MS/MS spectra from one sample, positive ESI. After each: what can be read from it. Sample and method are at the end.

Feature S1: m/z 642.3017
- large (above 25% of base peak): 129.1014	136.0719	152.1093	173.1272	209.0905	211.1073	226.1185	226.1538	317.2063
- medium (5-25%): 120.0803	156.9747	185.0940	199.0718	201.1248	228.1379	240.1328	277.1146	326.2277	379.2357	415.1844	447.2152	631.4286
No annotation. Retention time: 348 s.

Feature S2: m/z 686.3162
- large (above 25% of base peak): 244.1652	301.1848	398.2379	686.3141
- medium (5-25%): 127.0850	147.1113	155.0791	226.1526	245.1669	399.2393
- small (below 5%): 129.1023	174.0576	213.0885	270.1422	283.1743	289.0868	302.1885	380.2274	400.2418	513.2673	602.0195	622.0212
Ion C29H48N7O10S+, likely [M+H]+ of C29H47N7O10S; structure open. Class: Polypeptides. Confidence 0.91. Retention time: 148 s.
Annotated peaks: m/z 174.0576 C7H12NO2S+; m/z 226.1526 C9H18N6O+•; m/z 244.1652 C11H22N3O3+; m/z 686.3141 precursor
Chance of each structure for C29H47N7O10S [M+H]+: CSCCC(NC(C)=O)C(=O)NC(CC(=O)O)C(=O)N1CCCC1C(=O)NCC(=O)N1CCCC1C(=O)NC(CCCCN)C(=O)O (in silico) 21%; not listed 79%

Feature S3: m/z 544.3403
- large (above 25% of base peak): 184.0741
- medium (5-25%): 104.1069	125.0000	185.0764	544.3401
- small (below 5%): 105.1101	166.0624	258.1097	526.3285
lysophosphatidylcholine; LPC 20:4; C28H50NO7P; [M+H]+. Retention time: 513 s.
Annotated peaks: m/z 104.1069 C5H14NO+; m/z 125.0000 C2H6O4P+; m/z 544.3401 precursor

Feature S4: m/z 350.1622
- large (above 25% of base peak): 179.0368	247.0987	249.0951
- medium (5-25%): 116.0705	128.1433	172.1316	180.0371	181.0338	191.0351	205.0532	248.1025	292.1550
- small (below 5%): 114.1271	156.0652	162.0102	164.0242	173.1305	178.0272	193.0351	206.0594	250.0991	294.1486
Ion C18H25ClN3O2+, likely [M+H]+ of C18H24ClN3O2; structure open. Class: Quinolines and derivatives. Confidence 0.98. Retention time: 157 s.
Annotated peaks: m/z 116.0705 C5H10NO2+; m/z 128.1433 C8H18N+; m/z 172.1316 C9H18NO2+; m/z 179.0368 C9H8ClN2+; m/z 205.0532 C11H10ClN2+; m/z 247.0987 C14H16ClN2+; m/z 292.1550 C16H23ClN3+
Chance of each structure for C18H24ClN3O2 [M+H]+: CCN(CCCC(C)Nc1ccnc2cc(Cl)ccc12)CC(=O)O (in silico) 22%; not listed 78%

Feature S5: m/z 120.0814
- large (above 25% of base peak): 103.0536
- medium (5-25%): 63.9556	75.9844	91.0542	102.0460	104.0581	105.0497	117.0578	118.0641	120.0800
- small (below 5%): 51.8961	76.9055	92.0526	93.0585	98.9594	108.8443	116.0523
Ion formula C8H10N+; adduct and structure open. Confidence 1.00. Retention time: 34 s.
Annotated peaks: m/z 91.0542 C7H7+; m/z 103.0536 C8H7+

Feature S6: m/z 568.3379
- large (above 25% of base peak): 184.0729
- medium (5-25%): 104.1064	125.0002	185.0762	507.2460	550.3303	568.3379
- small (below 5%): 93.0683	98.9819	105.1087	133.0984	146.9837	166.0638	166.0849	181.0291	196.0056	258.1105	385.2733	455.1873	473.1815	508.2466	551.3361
LPC 22:6, C30H50NO7P, [M+H]+; lysophosphatidylcholine by its class-specific fragments. Double-bond position and branching are not determined. Retention time: 515 s.
Annotated peaks: m/z 104.1064 C5H14NO+; m/z 125.0002 C2H6O4P+; m/z 184.0729 C5H15NO4P+; m/z 550.3303 C30H49NO6P+; m/z 568.3379 precursor

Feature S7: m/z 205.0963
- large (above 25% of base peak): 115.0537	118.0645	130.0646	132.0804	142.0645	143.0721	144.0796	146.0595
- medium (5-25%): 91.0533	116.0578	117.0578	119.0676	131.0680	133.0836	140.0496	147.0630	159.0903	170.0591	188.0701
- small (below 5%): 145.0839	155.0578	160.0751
C11H12N2O2, seen as [M+H]+. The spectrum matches Tryptophan, NC(Cc1c[nH]c2ccccc12)C(=O)O (MSI level 2). Stereochemistry is not determined. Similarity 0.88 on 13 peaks. Retention time: 39 s.
Annotated peaks: m/z 91.0533 C7H7+; m/z 115.0537 C9H7+; m/z 117.0578 C8H7N+•; m/z 118.0645 C8H8N+ from *c1c[nH]c2ccccc12; m/z 130.0646 C9H8N+ indolylmethyl (quinolinium); m/z 132.0804 C9H10N+ from *Cc1c[nH]c2ccccc12; m/z 142.0645 C10H8N+; m/z 143.0721 C10H9N+•; m/z 144.0796 C10H10N+; m/z 146.0595 C9H8NO+; m/z 159.0903 C10H11N2+ tryptophan immonium; m/z 170.0591 C11H8NO+; m/z 188.0701 C11H10NO2+

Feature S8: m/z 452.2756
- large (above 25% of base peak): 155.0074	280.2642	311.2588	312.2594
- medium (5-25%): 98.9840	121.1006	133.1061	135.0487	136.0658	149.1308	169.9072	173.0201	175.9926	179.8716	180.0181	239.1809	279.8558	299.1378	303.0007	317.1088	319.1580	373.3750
lysophosphatidylethanolamine; LPE 16:1; C21H42NO7P; [M+H]+. Retention time: 491 s.
Annotated peaks: m/z 98.9840 H4O4P+; m/z 121.1006 C9H13+; m/z 173.0201 C3H10O6P+; m/z 280.2642 C18H34NO+; m/z 311.2588 C19H35O3+

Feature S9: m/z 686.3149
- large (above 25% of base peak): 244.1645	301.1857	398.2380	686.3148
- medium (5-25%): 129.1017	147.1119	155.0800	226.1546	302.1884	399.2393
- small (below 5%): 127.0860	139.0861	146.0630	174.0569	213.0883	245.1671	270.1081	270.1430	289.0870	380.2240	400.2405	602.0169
Ion C29H48N7O10S+, likely [M+H]+ of C29H47N7O10S; structure open. Class: Polypeptides. Confidence 0.91. Retention time: 146 s.
Annotated peaks: m/z 127.0860 C6H11N2O+; m/z 147.1119 C6H15N2O2+; m/z 226.1546 C11H20N3O2+; m/z 244.1645 C11H22N3O3+; m/z 301.1857 C13H25N4O4+; m/z 686.3148 precursor
Chance of each structure for C29H47N7O10S [M+H]+: CSCCC(NC(C)=O)C(=O)NC(CC(=O)O)C(=O)N1CCCC1C(=O)NCC(=O)N1CCCC1C(=O)NC(CCCCN)C(=O)O (in silico) 21%; not listed 79%

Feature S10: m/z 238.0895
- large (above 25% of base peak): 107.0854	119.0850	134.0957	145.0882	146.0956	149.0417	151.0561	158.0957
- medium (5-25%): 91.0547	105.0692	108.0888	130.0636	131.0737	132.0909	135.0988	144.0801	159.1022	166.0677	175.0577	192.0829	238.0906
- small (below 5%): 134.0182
Ion C12H16NO2S+, likely [M+H]+ of C12H15NO2S; structure open. Confidence 0.98. Retention time: 250 s.
Annotated peaks: m/z 91.0547 C7H7+; m/z 105.0692 C8H9+; m/z 107.0854 C8H11+; m/z 119.0850 C9H11+; m/z 130.0636 C9H8N+; m/z 134.0957 C9H12N+; m/z 144.0801 C10H10N+; m/z 145.0882 C10H11N+•; m/z 146.0956 C10H12N+; m/z 149.0417 C9H9S+; m/z 151.0561 C9H11S+; m/z 158.0957 C11H12N+; m/z 166.0677 C9H12NS+; m/z 175.0577 C11H11S+; m/z 192.0829 C11H14NS+; m/z 238.0906 precursor
Chance of each structure for C12H15NO2S [M+H]+: 2-(3,4-dimethylphenyl)-1,3-thiazolidine-4-carboxylic acid, Cc1ccc(C2NC(C(=O)O)CS2)cc1C 16%; 2-(3,5-dimethylphenyl)-1,3-thiazolidine-4-carboxylic acid, Cc1cc(C)cc(C2NC(C(=O)O)CS2)c1 16%; not listed 68%

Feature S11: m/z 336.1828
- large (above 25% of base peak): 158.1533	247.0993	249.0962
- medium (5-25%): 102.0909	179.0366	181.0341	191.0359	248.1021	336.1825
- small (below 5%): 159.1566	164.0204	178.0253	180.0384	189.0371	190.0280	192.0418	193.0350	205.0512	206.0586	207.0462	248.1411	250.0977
Tentative: Hydroxychloroquine (C18H26ClN3O, [M+H]+), CCN(CCO)CCCC(C)Nc1ccnc2cc(Cl)ccc12, or a close isomer. Compound class: Organoheterocyclic compounds / Quinolines and derivatives. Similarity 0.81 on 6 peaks. Retention time: 98 s.
Annotated peaks: m/z 102.0909 C5H12NO+; m/z 158.1533 C9H20NO+; m/z 179.0366 C9H8ClN2+; m/z 191.0359 C10H8ClN2+; m/z 205.0512 C11H10ClN2+; m/z 247.0993 C14H16ClN2+; m/z 336.1825 precursor

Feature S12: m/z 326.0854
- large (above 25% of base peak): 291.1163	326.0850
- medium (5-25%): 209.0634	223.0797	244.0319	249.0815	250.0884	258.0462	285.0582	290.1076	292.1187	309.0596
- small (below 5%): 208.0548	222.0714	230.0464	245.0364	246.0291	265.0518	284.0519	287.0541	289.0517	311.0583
[M+H]+ of Midazolam (C18H13ClFN3); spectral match. Cc1ncc2n1-c1ccc(Cl)cc1C(c1ccccc1F)=NC2. Retention time: 302 s.
Annotated peaks: m/z 208.0548 C14H7FN+; m/z 209.0634 C14H8FN+•; m/z 222.0714 C15H9FN+; m/z 230.0464 C12H9ClN3+ from *C1=NCc2cnc(C)n2-c2ccc(Cl)cc21; m/z 244.0319 C14H8ClFN+; m/z 249.0815 C16H10FN2+; m/z 250.0884 C16H11FN2+•; m/z 258.0462 C15H10ClFN+; m/z 265.0518 C16H10ClN2+; m/z 285.0582 C16H11ClFN2+; m/z 290.1076 C18H13FN3+; m/z 291.1163 C18H14FN3+•; m/z 309.0596 C18H11ClFN2+; m/z 326.0850 precursor

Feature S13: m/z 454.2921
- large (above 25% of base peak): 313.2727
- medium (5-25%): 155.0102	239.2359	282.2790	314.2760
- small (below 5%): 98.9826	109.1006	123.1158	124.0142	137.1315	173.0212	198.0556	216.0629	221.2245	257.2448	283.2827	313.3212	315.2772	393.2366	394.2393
LPE 16:0, C21H44NO7P, [M+H]+; lysophosphatidylethanolamine by its class-specific fragments. The spectrum gives chain length, not branching or attachment site. Retention time: 518 s.
Annotated peaks: m/z 155.0102 C3H8O5P+; m/z 239.2359 C16H31O+; m/z 282.2790 C18H36NO+; m/z 313.2727 C19H37O3+

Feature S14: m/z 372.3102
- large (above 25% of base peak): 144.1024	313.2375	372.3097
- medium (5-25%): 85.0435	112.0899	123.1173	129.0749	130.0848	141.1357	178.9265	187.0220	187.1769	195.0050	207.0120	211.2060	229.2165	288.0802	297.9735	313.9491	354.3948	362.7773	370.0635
Ion formula C21H42NO4+; adduct and structure open. Confidence 0.97. Retention time: 501 s.
Annotated peaks: m/z 123.1173 C9H15+; m/z 130.0848 C6H12NO2+; m/z 144.1024 C7H14NO2+; m/z 211.2060 C14H27O+; m/z 229.2165 C14H29O2+; m/z 313.2375 C18H33O4+; m/z 372.3097 precursor

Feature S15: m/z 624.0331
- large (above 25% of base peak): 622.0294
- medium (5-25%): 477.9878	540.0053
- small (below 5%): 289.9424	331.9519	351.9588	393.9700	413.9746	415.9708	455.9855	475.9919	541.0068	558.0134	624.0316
No annotation. Retention time: 101 s.

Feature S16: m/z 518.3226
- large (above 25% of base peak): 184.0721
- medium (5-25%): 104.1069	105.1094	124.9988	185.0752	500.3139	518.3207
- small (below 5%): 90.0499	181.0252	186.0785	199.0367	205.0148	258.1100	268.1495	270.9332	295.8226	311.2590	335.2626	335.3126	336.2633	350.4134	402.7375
Lipid: LPC 18:3 (C26H48NO7P, [M+H]+). Retention time: 487 s.
Annotated peaks: m/z 104.1069 C5H14NO+; m/z 124.9988 C2H6O4P+; m/z 184.0721 C5H15NO4P+; m/z 500.3139 C26H47NO6P+; m/z 518.3207 precursor

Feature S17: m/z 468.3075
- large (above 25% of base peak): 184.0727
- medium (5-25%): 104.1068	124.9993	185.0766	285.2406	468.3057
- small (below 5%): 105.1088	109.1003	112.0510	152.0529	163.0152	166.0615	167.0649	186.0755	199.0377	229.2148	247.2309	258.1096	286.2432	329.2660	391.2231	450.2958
Lipid: LPC 14:0 (C22H46NO7P, [M+H]+). Retention time: 478 s.
Annotated peaks: m/z 104.1068 C5H14NO+; m/z 124.9993 C2H6O4P+; m/z 184.0727 C5H15NO4P+; m/z 285.2406 C17H33O3+; m/z 468.3057 precursor

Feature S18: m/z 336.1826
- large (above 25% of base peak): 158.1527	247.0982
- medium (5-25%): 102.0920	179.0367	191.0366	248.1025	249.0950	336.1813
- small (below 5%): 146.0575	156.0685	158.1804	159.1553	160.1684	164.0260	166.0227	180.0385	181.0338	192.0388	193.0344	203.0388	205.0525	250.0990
Level 3: C18H26ClN3O | [M+H]+ | Hydroxychloroquine or isomer | CCN(CCO)CCCC(C)Nc1ccnc2cc(Cl)ccc12. Class: Organoheterocyclic compounds / Quinolines and derivatives. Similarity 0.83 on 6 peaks. Retention time: 97 s.
Annotated peaks: m/z 102.0920 C5H12NO+; m/z 158.1527 C9H20NO+; m/z 179.0367 C9H8ClN2+; m/z 191.0366 C10H8ClN2+; m/z 205.0525 C11H10ClN2+; m/z 247.0982 C14H16ClN2+; m/z 336.1813 precursor

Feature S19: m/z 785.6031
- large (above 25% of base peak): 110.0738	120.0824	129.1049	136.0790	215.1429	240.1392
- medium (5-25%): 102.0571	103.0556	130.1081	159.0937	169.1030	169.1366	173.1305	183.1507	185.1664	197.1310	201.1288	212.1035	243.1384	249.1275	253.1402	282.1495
Unknown. Retention time: 403 s.

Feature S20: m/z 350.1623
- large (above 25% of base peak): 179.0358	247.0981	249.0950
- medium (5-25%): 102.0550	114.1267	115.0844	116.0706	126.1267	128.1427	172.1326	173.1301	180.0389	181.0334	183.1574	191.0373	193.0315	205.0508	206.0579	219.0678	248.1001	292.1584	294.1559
Ion C18H25ClN3O2+, likely [M+H]+ of C18H24ClN3O2; structure open. Class: Quinolines and derivatives. Confidence 0.96. Retention time: 153 s.
Annotated peaks: m/z 102.0550 C4H8NO2+; m/z 114.1267 C7H16N+; m/z 116.0706 C5H10NO2+; m/z 126.1267 C8H16N+; m/z 128.1427 C8H18N+; m/z 172.1326 C9H18NO2+; m/z 179.0358 C9H8ClN2+; m/z 191.0373 C10H8ClN2+; m/z 205.0508 C11H10ClN2+; m/z 219.0678 C12H12ClN2+; m/z 247.0981 C14H16ClN2+
Chance of each structure for C18H24ClN3O2 [M+H]+: CCN(CCCC(C)Nc1ccnc2cc(Cl)ccc12)CC(=O)O (in silico) 22%; not listed 78%

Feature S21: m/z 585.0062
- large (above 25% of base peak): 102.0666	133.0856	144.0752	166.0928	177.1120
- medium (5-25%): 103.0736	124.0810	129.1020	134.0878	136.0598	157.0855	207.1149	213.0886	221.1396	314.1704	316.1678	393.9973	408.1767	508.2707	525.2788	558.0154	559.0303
No confident match or formula. Retention time: 331 s.

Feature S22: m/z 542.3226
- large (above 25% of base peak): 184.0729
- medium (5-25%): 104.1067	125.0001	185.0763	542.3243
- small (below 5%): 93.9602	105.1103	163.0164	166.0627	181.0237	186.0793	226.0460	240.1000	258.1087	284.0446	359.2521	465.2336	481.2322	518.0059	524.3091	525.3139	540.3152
Level 3: LPC 20:5 | C28H48NO7P | [M+H]+. The chain is known only by its carbons and double bonds. Retention time: 491 s.
Annotated peaks: m/z 104.1067 C5H14NO+; m/z 125.0001 C2H6O4P+; m/z 184.0729 C5H15NO4P+; m/z 524.3091 C28H47NO6P+; m/z 542.3243 precursor

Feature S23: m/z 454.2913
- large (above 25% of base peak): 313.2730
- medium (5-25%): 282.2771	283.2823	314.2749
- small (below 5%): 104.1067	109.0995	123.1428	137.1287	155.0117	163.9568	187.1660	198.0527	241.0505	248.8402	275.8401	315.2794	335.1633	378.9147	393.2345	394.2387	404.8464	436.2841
Fragments are those of a lysophosphatidylethanolamine. Mass fits LPE 16:0, C21H44NO7P, as [M+H]+. Branching and the place of the chain on the backbone are not determined. Retention time: 516 s.
Annotated peaks: m/z 282.2771 C18H36NO+; m/z 313.2730 C19H37O3+

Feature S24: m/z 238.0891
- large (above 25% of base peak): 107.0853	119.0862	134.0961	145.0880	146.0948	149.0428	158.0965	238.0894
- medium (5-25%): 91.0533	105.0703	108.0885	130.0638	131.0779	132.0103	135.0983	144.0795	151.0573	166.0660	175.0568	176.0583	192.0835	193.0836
Ion C12H16NO2S+, likely [M+H]+ of C12H15NO2S; structure open. Class: Carboxylic acids and derivatives. Confidence 0.98. Retention time: 249 s.
Annotated peaks: m/z 91.0533 C7H7+; m/z 105.0703 C8H9+; m/z 107.0853 C8H11+; m/z 119.0862 C9H11+; m/z 130.0638 C9H8N+; m/z 132.0103 C4H6NO2S+; m/z 134.0961 C9H12N+; m/z 144.0795 C10H10N+; m/z 145.0880 C10H11N+•; m/z 151.0573 C9H11S+; m/z 158.0965 C11H12N+; m/z 175.0568 C11H11S+; m/z 192.0835 C11H14NS+; m/z 238.0894 precursor
Chance of each structure for C12H15NO2S [M+H]+: 2-(3,4-dimethylphenyl)-1,3-thiazolidine-4-carboxylic acid, Cc1ccc(C2NC(C(=O)O)CS2)cc1C 16%; 2-(3,5-dimethylphenyl)-1,3-thiazolidine-4-carboxylic acid, Cc1cc(C)cc(C2NC(C(=O)O)CS2)c1 16%; not listed 68%

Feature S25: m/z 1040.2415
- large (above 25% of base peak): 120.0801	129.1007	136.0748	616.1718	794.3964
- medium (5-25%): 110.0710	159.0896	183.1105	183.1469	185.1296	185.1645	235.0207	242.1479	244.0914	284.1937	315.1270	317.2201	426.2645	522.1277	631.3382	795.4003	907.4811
No confident match or formula. Retention time: 437 s.

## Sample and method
Source: Homo sapiens
Instrument: maXis
Material: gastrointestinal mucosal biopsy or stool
Method: aqueous extract, maXis
Title: Human dataset
Accession: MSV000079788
